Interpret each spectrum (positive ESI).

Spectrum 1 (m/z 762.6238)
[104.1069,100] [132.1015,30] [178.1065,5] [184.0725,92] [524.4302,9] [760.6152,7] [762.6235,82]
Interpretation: Unassigned. tR 1103 s.

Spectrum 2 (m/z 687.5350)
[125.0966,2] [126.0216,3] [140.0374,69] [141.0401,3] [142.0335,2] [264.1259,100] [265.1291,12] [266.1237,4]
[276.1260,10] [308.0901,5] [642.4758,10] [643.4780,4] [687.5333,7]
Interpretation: Unknown. tR 1298 s.

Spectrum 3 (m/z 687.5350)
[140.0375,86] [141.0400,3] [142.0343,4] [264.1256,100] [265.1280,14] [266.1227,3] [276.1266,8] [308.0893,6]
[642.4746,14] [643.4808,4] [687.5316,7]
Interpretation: Unknown. tR 1300 s.

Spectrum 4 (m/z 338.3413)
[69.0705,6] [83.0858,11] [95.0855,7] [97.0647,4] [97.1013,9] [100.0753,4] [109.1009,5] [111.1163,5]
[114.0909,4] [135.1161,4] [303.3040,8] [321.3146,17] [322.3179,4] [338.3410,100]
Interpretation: Ion C22H44NO+, likely [M+H]+ of C22H43NO; structure open. Class: Fatty Acyls. Confidence 0.96. tR 1097 s.
Annotated peaks: m/z 338.3410 C22H44NO+ (precursor); m/z 321.3146 C22H41O+ (loss of NH3); m/z 303.3040 C22H39+ (loss of H2O + NH3); m/z 135.1161 C10H15+; m/z 114.0909 C6H12NO+; m/z 111.1163 C8H15+; m/z 109.1009 C8H13+; m/z 100.0753 C5H10NO+; m/z 97.1013 C7H13+; m/z 97.0647 C6H9O+; m/z 95.0855 C7H11+; m/z 83.0858 C6H11+; m/z 69.0705 C5H9+

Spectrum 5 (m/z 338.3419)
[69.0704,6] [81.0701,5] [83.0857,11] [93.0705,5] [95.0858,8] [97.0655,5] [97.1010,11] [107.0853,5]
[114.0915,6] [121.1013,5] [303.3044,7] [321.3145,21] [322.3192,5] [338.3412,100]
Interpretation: Lipid FA 22:1 amide (C22H43NO, [M+H]+); chains and positions are not fixed. Confidence 0.92. tR 1299 s.
Annotated peaks: m/z 338.3412 C22H44NO+ (precursor); m/z 321.3145 C22H41O+ (loss of NH3); m/z 303.3044 C22H39+ (loss of H2O + NH3); m/z 121.1013 C9H13+; m/z 114.0915 C6H12NO+; m/z 107.0853 C8H11+; m/z 97.1010 C7H13+; m/z 97.0655 C6H9O+; m/z 95.0858 C7H11+; m/z 93.0705 C7H9+; m/z 83.0857 C6H11+; m/z 81.0701 C6H9+; m/z 69.0704 C5H9+

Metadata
Species: Lamellodysidea (sponge)
Study design: Marine sponges of many genera from several tropical locations were profiled by LC-MS/MS to study bromotyrosine alkaloids and their link to the microbiome. The design is observational, comparing sponge genera, with technical replicate injections per specimen.
Method: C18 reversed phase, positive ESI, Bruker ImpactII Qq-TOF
Extract: dichloromethane-methanol (1:1)
Setting: Solomon Islands
Material: frozen sponge tissue
Study: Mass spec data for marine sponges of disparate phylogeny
Keywords: Marine sponge, Natural products
MassIVE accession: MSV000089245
